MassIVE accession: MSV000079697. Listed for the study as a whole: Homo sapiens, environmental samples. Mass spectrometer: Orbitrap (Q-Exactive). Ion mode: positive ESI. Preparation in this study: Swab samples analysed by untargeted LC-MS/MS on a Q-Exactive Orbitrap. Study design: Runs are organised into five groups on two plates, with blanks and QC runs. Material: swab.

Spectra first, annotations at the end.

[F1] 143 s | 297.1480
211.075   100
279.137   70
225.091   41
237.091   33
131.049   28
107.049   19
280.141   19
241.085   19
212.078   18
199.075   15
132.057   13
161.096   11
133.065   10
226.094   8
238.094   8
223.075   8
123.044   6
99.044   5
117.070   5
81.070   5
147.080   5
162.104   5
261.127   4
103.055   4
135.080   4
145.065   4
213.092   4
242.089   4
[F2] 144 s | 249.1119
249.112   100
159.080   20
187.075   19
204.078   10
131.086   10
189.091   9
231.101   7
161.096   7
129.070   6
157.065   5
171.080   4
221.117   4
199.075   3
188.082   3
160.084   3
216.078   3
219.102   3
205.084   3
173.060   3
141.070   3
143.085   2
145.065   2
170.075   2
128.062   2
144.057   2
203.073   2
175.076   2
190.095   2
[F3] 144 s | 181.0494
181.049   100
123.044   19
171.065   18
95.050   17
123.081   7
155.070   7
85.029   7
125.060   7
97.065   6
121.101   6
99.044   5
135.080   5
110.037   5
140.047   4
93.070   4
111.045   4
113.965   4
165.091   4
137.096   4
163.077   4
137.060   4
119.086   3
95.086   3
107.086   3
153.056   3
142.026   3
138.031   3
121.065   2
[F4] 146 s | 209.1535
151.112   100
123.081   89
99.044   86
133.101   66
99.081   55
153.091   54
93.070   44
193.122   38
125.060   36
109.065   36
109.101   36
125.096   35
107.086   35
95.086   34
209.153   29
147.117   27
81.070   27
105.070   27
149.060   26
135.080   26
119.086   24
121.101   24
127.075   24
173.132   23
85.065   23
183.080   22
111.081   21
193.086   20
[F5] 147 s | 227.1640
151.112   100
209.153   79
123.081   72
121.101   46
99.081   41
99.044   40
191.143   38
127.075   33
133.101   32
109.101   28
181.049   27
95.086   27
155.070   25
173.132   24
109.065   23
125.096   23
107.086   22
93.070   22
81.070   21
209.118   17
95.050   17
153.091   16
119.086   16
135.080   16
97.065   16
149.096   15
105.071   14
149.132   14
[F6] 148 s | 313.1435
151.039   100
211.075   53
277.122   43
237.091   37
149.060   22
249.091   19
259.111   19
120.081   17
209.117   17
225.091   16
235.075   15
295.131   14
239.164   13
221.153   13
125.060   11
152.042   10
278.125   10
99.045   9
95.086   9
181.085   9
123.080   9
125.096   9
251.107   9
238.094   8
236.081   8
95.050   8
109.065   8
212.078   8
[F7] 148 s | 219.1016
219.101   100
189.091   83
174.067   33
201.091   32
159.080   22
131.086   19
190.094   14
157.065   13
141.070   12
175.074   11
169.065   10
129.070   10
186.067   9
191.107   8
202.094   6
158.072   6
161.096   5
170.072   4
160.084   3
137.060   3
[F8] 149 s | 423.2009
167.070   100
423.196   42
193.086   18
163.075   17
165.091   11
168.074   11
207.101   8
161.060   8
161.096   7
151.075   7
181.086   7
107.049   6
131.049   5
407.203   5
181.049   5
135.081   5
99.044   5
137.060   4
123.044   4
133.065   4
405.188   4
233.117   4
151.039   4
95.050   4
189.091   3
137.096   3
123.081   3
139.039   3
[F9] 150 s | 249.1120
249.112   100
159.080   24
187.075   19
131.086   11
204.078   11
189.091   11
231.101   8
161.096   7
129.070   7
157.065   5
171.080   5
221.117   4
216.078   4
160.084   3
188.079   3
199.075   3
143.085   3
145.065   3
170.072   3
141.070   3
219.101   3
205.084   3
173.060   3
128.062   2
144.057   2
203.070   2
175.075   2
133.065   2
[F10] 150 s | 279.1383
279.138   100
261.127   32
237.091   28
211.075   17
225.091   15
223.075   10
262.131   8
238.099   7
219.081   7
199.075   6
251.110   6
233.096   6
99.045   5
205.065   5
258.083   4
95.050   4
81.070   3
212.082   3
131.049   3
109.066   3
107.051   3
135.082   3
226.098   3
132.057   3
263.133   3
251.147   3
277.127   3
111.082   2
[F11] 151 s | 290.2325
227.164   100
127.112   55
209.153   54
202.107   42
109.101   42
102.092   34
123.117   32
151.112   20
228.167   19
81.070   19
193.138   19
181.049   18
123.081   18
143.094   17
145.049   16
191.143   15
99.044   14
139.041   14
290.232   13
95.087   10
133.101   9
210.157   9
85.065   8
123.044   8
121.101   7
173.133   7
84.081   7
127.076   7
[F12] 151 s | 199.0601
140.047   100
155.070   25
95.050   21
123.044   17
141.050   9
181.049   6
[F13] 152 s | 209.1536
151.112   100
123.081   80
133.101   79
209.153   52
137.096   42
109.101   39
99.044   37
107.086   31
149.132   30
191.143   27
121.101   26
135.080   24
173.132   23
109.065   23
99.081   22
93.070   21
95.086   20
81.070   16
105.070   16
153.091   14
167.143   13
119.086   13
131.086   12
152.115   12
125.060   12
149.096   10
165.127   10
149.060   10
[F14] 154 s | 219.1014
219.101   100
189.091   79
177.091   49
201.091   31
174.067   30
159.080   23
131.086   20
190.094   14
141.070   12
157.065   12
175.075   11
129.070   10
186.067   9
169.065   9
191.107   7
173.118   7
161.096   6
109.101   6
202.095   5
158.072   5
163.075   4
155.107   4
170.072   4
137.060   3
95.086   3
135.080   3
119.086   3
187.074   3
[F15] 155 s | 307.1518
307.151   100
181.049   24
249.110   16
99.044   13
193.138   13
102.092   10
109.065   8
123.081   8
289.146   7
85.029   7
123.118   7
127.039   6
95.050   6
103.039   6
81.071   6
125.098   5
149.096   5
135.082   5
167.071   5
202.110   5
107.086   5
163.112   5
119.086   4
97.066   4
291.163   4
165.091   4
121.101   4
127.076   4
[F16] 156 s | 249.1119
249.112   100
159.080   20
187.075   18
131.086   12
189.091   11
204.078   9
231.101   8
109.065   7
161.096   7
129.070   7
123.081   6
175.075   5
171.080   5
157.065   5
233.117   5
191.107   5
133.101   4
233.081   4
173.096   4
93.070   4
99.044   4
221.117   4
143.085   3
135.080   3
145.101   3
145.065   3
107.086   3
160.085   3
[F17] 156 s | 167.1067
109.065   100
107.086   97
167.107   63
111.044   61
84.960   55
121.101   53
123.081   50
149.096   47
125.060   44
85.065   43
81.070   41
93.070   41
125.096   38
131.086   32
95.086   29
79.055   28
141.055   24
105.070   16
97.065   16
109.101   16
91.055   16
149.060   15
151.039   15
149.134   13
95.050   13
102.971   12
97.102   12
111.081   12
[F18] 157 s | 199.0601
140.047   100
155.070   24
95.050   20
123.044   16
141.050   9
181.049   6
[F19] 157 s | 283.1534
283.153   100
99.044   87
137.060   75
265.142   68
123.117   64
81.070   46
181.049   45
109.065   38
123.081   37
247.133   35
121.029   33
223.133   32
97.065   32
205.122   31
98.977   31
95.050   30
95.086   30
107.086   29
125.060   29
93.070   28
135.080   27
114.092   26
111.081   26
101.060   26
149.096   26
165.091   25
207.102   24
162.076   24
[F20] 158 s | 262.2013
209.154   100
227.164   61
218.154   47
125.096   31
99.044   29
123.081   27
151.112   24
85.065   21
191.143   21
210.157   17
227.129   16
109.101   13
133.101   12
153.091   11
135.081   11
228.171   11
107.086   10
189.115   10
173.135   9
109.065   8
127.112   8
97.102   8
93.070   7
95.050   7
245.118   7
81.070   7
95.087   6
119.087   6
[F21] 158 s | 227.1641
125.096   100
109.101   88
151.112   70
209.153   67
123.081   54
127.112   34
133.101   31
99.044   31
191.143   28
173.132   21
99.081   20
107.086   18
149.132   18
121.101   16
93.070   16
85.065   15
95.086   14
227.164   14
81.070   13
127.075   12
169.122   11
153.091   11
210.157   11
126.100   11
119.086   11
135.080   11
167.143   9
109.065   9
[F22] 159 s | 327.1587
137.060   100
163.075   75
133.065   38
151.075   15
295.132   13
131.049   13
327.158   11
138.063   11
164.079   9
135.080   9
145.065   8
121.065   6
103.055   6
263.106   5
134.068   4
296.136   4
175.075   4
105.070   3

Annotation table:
F1 (297.1480): Composition C19H21O3+; not identified further.
Peaks: 81.070 = C6H9+; 99.044 = C5H7O2+; 107.049 = C7H7O+; 117.070 = C9H9+; 123.044 = C7H7O2+; 131.049 = C9H7O+; 132.057 = C9H8O+•; 133.065 = C9H9O+; 147.080 = C10H11O+; 161.096 = C11H13O+; 199.075 = C13H11O2+ (C6H10O lost); 211.075 = C14H11O2+ (C5H10O lost); 223.075 = C15H11O2+ (C4H10O lost); 225.091 = C15H13O2+ (C4H8O lost); 237.091 = C16H13O2+ (C3H8O lost); 241.085 = C15H13O3+ (C4H8 lost); 279.137 = C19H19O2+ (H2O lost)
F2 (249.1119): Composition C14H17O4+; not identified further. May be an in-source fragment.
Peaks: 128.062 = C10H8+•; 129.070 = C10H9+; 131.086 = C10H11+; 141.070 = C11H9+; 143.085 = C11H11+; 145.065 = C10H9O+; 157.065 = C11H9O+ (C3H8O3 lost); 159.080 = C11H11O+ (C3H6O3 lost); 161.096 = C11H13O+ (C3H4O3 lost); 171.080 = C12H11O+ (C2H6O3 lost); 173.060 = C11H9O2+ (C3H8O2 lost); 175.076 = C11H11O2+ (C3H6O2 lost); 187.075 = C12H11O2+ (C2H6O2 lost); 189.091 = C12H13O2+ (C2H4O2 lost); 199.075 = C13H11O2+ (CH6O2 lost); 204.078 = C12H12O3+•; 216.078 = C13H12O3+•; 219.102 = C13H15O3+ (CH2O lost); 221.117 = C13H17O3+ (CO lost); 231.101 = C14H15O3+ (H2O lost); 249.112 = precursor
F3 (181.0494): Composition C9H9O4+; not identified further. May be an in-source fragment.
Peaks: 85.029 = C4H5O2+ (C5H4O2 lost); 93.070 = C7H9+ (C2O4 lost); 95.050 = C6H7O+ (C3H2O3 lost); 97.065 = C6H9O+ (C3O3 lost); 99.044 = C5H7O2+ (C4H2O2 lost); 110.037 = C6H6O2+•; 111.045 = C6H7O2+ (C3H2O2 lost); 123.044 = C7H7O2+ (C2H2O2 lost); 125.060 = C7H9O2+ (C2O2 lost); 137.060 = C8H9O2+ (CO2 lost); 138.031 = C7H6O3+•; 140.047 = C7H8O3+•; 142.026 = C6H6O4+•; 181.049 = precursor
F4 (209.1535): Composition C13H21O2+; not identified further.
Peaks: 81.070 = C6H9+; 85.065 = C5H9O+; 93.070 = C7H9+; 95.086 = C7H11+; 99.044 = C5H7O2+; 99.081 = C6H11O+; 105.070 = C8H9+; 107.086 = C8H11+; 109.065 = C7H9O+; 109.101 = C8H13+; 111.081 = C7H11O+ (C6H10O lost); 119.086 = C9H11+ (C4H10O2 lost); 125.060 = C7H9O2+ (C6H12 lost); 127.075 = C7H11O2+ (C6H10 lost); 133.101 = C10H13+ (C3H8O2 lost); 147.117 = C11H15+ (C2H6O2 lost); 151.112 = C10H15O+ (C3H6O lost); 153.091 = C9H13O2+ (C4H8 lost); 173.132 = C13H17+ (2 H2O lost); 193.122 = C12H17O2+ (CH4 lost); 209.153 = precursor
F5 (227.1640): Likely formula C13H22O3 ([M+H]+, ion C13H23O3+).
Peaks: 81.070 = C6H9+; 93.070 = C7H9+; 95.050 = C6H7O+; 95.086 = C7H11+; 97.065 = C6H9O+; 99.044 = C5H7O2+; 99.081 = C6H11O+; 107.086 = C8H11+; 109.065 = C7H9O+; 109.101 = C8H13+; 119.086 = C9H11+; 127.075 = C7H11O2+; 133.101 = C10H13+ (C3H10O3 lost); 149.096 = C10H13O+ (C3H10O2 lost); 149.132 = C11H17+ (C2H6O3 lost); 151.112 = C10H15O+ (C3H8O2 lost); 153.091 = C9H13O2+ (C4H10O lost); 155.070 = C8H11O3+ (C5H12 lost); 173.132 = C13H17+ (3 H2O lost); 191.143 = C13H19O+ (2 H2O lost); 209.153 = C13H21O2+ (H2O lost)
F6 (313.1435): The ion is best explained as C19H21O4+.
Peaks: 95.050 = C6H7O+; 95.086 = C7H11+; 99.045 = C5H7O2+; 109.065 = C7H9O+; 125.060 = C7H9O2+; 149.060 = C9H9O2+; 151.039 = C8H7O3+; 209.117 = C12H17O3+; 211.075 = C14H11O2+; 225.091 = C15H13O2+ (C4H8O2 lost); 235.075 = C16H11O2+ (C3H10O2 lost); 237.091 = C16H13O2+ (C3H8O2 lost); 249.091 = C17H13O2+ (C2H8O2 lost); 251.107 = C17H15O2+ (C2H6O2 lost); 259.111 = C19H15O+ (3 H2O lost); 277.122 = C19H17O2+ (2 H2O lost)
F7 (219.1016): Composition C13H15O3+; not identified further.
Peaks: 129.070 = C10H9+ (C3H6O3 lost); 131.086 = C10H11+ (C3H4O3 lost); 141.070 = C11H9+ (C2H6O3 lost); 157.065 = C11H9O+ (C2H6O2 lost); 159.080 = C11H11O+ (C2H4O2 lost); 161.096 = C11H13O+ (C2H2O2 lost); 169.065 = C12H9O+ (CH6O2 lost); 174.067 = C11H10O2+•; 186.067 = C12H10O2+•; 189.091 = C12H13O2+ (CH2O lost); 191.107 = C12H15O2+ (CO lost); 201.091 = C13H13O2+ (H2O lost); 219.101 = precursor
F8 (423.2009): C22H31O8+ fits the precursor and fragments; [M+H]+ of C22H30O8. Structure not assigned.
Peaks: 99.044 = C5H7O2+; 107.049 = C7H7O+; 123.044 = C7H7O2+; 131.049 = C9H7O+; 133.065 = C9H9O+; 137.060 = C8H9O2+; 151.075 = C9H11O2+; 161.060 = C10H9O2+; 161.096 = C11H13O+; 163.075 = C10H11O2+; 165.091 = C10H13O2+; 167.070 = C9H11O3+; 181.049 = C9H9O4+; 181.086 = C10H13O3+; 193.086 = C11H13O3+; 207.101 = C12H15O3+
F9 (249.1120): Composition C14H17O4+; not identified further.
Peaks: 128.062 = C10H8+•; 129.070 = C10H9+; 131.086 = C10H11+; 133.065 = C9H9O+; 141.070 = C11H9+; 143.085 = C11H11+; 144.057 = C10H8O+•; 145.065 = C10H9O+; 157.065 = C11H9O+ (C3H8O3 lost); 159.080 = C11H11O+ (C3H6O3 lost); 161.096 = C11H13O+ (C3H4O3 lost); 170.072 = C12H10O+•; 171.080 = C12H11O+ (C2H6O3 lost); 173.060 = C11H9O2+ (C3H8O2 lost); 175.075 = C11H11O2+ (C3H6O2 lost); 187.075 = C12H11O2+ (C2H6O2 lost); 189.091 = C12H13O2+ (C2H4O2 lost); 199.075 = C13H11O2+ (CH6O2 lost); 203.070 = C12H11O3+ (C2H6O lost); 204.078 = C12H12O3+•; 216.078 = C13H12O3+•; 219.101 = C13H15O3+ (CH2O lost); 221.117 = C13H17O3+ (CO lost); 231.101 = C14H15O3+ (H2O lost); 249.112 = precursor
F10 (279.1383): Composition C19H19O2+; not identified further.
Peaks: 81.070 = C6H9+; 95.050 = C6H7O+; 131.049 = C9H7O+; 199.075 = C13H11O2+ (C6H8 lost); 205.065 = C15H9O+ (C4H10O lost); 211.075 = C14H11O2+ (C5H8 lost); 219.081 = C16H11O+ (C3H8O lost); 223.075 = C15H11O2+ (C4H8 lost); 225.091 = C15H13O2+ (C4H6 lost); 233.096 = C17H13O+ (C2H6O lost); 237.091 = C16H13O2+ (C3H6 lost); 238.099 = C16H14O2+•; 261.127 = C19H17O+ (H2O lost); 279.138 = precursor
F11 (290.2325): Composition C15H32NO4+; not identified further.
Peaks: 81.070 = C6H9+; 85.065 = C5H9O+; 99.044 = C5H7O2+; 109.101 = C8H13+; 123.044 = C7H7O2+; 123.117 = C9H15+; 127.076 = C7H11O2+; 127.112 = C8H15O+; 133.101 = C10H13+; 145.049 = C6H9O4+; 151.112 = C10H15O+; 173.133 = C13H17+; 191.143 = C13H19O+ (C2H13NO3 lost); 209.153 = C13H21O2+ (C2H11NO2 lost); 227.164 = C13H23O3+ (C2H9NO lost); 290.232 = precursor
F12 (199.0601): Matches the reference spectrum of Syringic acid. Formula C9H10O5, ion [M+H]+, structure C(=O)(O)c1cc(OC)c(O)c(OC)c1. Compound class: Benzene and substituted derivatives.
Peaks: 95.050 = C6H7O+; 123.044 = C7H7O2+ (C2H4O3 lost); 140.047 = C7H8O3+•; 155.070 = C8H11O3+ (CO2 lost); 181.049 = C9H9O4+ (H2O lost)
F13 (209.1536): Composition C13H21O2+; not identified further.
Peaks: 81.070 = C6H9+; 93.070 = C7H9+; 95.086 = C7H11+; 99.044 = C5H7O2+; 99.081 = C6H11O+; 105.070 = C8H9+; 107.086 = C8H11+; 109.065 = C7H9O+; 109.101 = C8H13+; 119.086 = C9H11+ (C4H10O2 lost); 125.060 = C7H9O2+ (C6H12 lost); 131.086 = C10H11+ (C3H10O2 lost); 133.101 = C10H13+ (C3H8O2 lost); 137.096 = C9H13O+ (C4H8O lost); 149.096 = C10H13O+ (C3H8O lost); 149.132 = C11H17+ (C2H4O2 lost); 151.112 = C10H15O+ (C3H6O lost); 153.091 = C9H13O2+ (C4H8 lost); 165.127 = C11H17O+ (C2H4O lost); 167.143 = C11H19O+ (C2H2O lost); 173.132 = C13H17+ (2 H2O lost); 191.143 = C13H19O+ (H2O lost); 209.153 = precursor
F14 (219.1014): Composition C13H15O3+; not identified further. May be an in-source fragment.
Peaks: 129.070 = C10H9+ (C3H6O3 lost); 131.086 = C10H11+ (C3H4O3 lost); 141.070 = C11H9+ (C2H6O3 lost); 157.065 = C11H9O+ (C2H6O2 lost); 159.080 = C11H11O+ (C2H4O2 lost); 161.096 = C11H13O+ (C2H2O2 lost); 163.075 = C10H11O2+ (C3H4O lost); 169.065 = C12H9O+ (CH6O2 lost); 174.067 = C11H10O2+•; 175.075 = C11H11O2+ (C2H4O lost); 177.091 = C11H13O2+ (C2H2O lost); 186.067 = C12H10O2+•; 189.091 = C12H13O2+ (CH2O lost); 191.107 = C12H15O2+ (CO lost); 201.091 = C13H13O2+ (H2O lost); 219.101 = precursor
F15 (307.1518): Likely formula C15H24O5 ([M+Na]+, ion C15H24NaO5+).
Peaks: 85.029 = C4H5O2+; 95.050 = C6H7O+; 99.044 = C5H7O2+; 103.039 = C4H7O3+; 107.086 = C8H11+; 109.065 = C7H9O+; 119.086 = C9H11+; 127.039 = C6H7O3+; 127.076 = C7H11O2+; 149.096 = C10H13O+; 163.112 = C11H15O+; 165.091 = C10H13O2+; 167.071 = C9H11O3+; 181.049 = C9H9O4+; 249.110 = C12H18NaO4+ (C3H6O lost); 307.151 = precursor
F16 (249.1119): Composition C14H17O4+; not identified further.
Peaks: 93.070 = C7H9+; 99.044 = C5H7O2+; 107.086 = C8H11+; 109.065 = C7H9O+; 129.070 = C10H9+; 131.086 = C10H11+; 133.101 = C10H13+; 143.085 = C11H11+; 145.065 = C10H9O+; 145.101 = C11H13+; 157.065 = C11H9O+ (C3H8O3 lost); 159.080 = C11H11O+ (C3H6O3 lost); 161.096 = C11H13O+ (C3H4O3 lost); 171.080 = C12H11O+ (C2H6O3 lost); 173.096 = C12H13O+ (C2H4O3 lost); 175.075 = C11H11O2+ (C3H6O2 lost); 187.075 = C12H11O2+ (C2H6O2 lost); 189.091 = C12H13O2+ (C2H4O2 lost); 191.107 = C12H15O2+ (C2H2O2 lost); 204.078 = C12H12O3+•; 221.117 = C13H17O3+ (CO lost); 231.101 = C14H15O3+ (H2O lost); 233.081 = C13H13O4+ (CH4 lost); 249.112 = precursor
F17 (167.1067): Composition C10H15O2+; not identified further.
Peaks: 79.055 = C6H7+ (C4H8O2 lost); 81.070 = C6H9+ (C4H6O2 lost); 85.065 = C5H9O+ (C5H6O lost); 91.055 = C7H7+ (C3H8O2 lost); 93.070 = C7H9+ (C3H6O2 lost); 95.050 = C6H7O+ (C4H8O lost); 95.086 = C7H11+ (C3H4O2 lost); 97.065 = C6H9O+ (C4H6O lost); 97.102 = C7H13+ (C3H2O2 lost); 105.070 = C8H9+ (C2H6O2 lost); 107.086 = C8H11+ (C2H4O2 lost); 109.065 = C7H9O+ (C3H6O lost); 109.101 = C8H13+ (C2H2O2 lost); 111.044 = C6H7O2+ (C4H8 lost); 111.081 = C7H11O+ (C3H4O lost); 125.060 = C7H9O2+ (C3H6 lost); 131.086 = C10H11+ (2 H2O lost); 149.096 = C10H13O+ (H2O lost); 167.107 = precursor
F18 (199.0601): C9H10O5, seen as [M+H]+. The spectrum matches Syringic acid, COc1cc(C(=O)O)cc(OC)c1O (MSI level 2). Belongs to Benzene and substituted derivatives.
Peaks: 95.050 = C6H7O+; 123.044 = C7H7O2+ (C2H4O3 lost); 140.047 = C7H8O3+•; 155.070 = C8H11O3+ (CO2 lost); 181.049 = C9H9O4+ (H2O lost)
F19 (283.1534): Likely formula C15H22O5 ([M+H]+, ion C15H23O5+).
Peaks: 81.070 = C6H9+; 93.070 = C7H9+; 95.050 = C6H7O+; 95.086 = C7H11+; 97.065 = C6H9O+; 99.044 = C5H7O2+; 101.060 = C5H9O2+; 107.086 = C8H11+; 109.065 = C7H9O+; 111.081 = C7H11O+; 121.029 = C7H5O2+; 123.117 = C9H15+; 125.060 = C7H9O2+; 137.060 = C8H9O2+; 149.096 = C10H13O+; 165.091 = C10H13O2+; 181.049 = C9H9O4+; 205.122 = C13H17O2+ (C2H6O3 lost); 207.102 = C12H15O3+ (C3H8O2 lost); 223.133 = C13H19O3+ (C2H4O2 lost); 247.133 = C15H19O3+ (2 H2O lost); 283.153 = precursor
Candidates for C15H22O5 [M+H]+, with the chance of each: artemisinin, CC1CCC2C(C)C(=O)OC3OC4(C)CCC1C32OO4 0.46; CC1CCC23OOC(C)(O2)C2OC3(C1)C(C)C(=O)C2C 0.08; 2,5,8,11,14-Pentadecanepentone, CC(=O)CCC(=O)CCC(=O)CCC(=O)CCC(C)=O 0.07; other 0.39
F20 (262.2013): Likely formula C13H24O4 ([M+NH4]+, ion C13H28NO4+).
Peaks: 81.070 = C6H9+; 85.065 = C5H9O+; 93.070 = C7H9+; 95.050 = C6H7O+; 97.102 = C7H13+; 99.044 = C5H7O2+; 107.086 = C8H11+; 109.065 = C7H9O+; 109.101 = C8H13+; 127.112 = C8H15O+; 133.101 = C10H13+; 151.112 = C10H15O+; 191.143 = C13H19O+ (H9NO3 lost); 209.154 = C13H21O2+ (2 H2O + NH3 lost); 227.164 = C13H23O3+ (H2O + NH3 lost)
F21 (227.1641): Composition C13H23O3+; not identified further.
Peaks: 81.070 = C6H9+; 85.065 = C5H9O+; 93.070 = C7H9+; 95.086 = C7H11+; 99.044 = C5H7O2+; 99.081 = C6H11O+; 107.086 = C8H11+; 109.065 = C7H9O+; 109.101 = C8H13+; 119.086 = C9H11+; 127.075 = C7H11O2+; 127.112 = C8H15O+; 133.101 = C10H13+ (C3H10O3 lost); 149.132 = C11H17+ (C2H6O3 lost); 151.112 = C10H15O+ (C3H8O2 lost); 153.091 = C9H13O2+ (C4H10O lost); 167.143 = C11H19O+ (C2H4O2 lost); 169.122 = C10H17O2+ (C3H6O lost); 173.132 = C13H17+ (3 H2O lost); 191.143 = C13H19O+ (2 H2O lost); 209.153 = C13H21O2+ (H2O lost); 227.164 = precursor
F22 (327.1587): Composition C20H23O4+; not identified further.
Peaks: 103.055 = C8H7+; 121.065 = C8H9O+; 131.049 = C9H7O+; 133.065 = C9H9O+; 137.060 = C8H9O2+; 145.065 = C10H9O+; 151.075 = C9H11O2+; 163.075 = C10H11O2+; 263.106 = C18H15O2+ (C2H8O2 lost); 295.132 = C19H19O3+ (CH4O lost); 327.158 = precursor
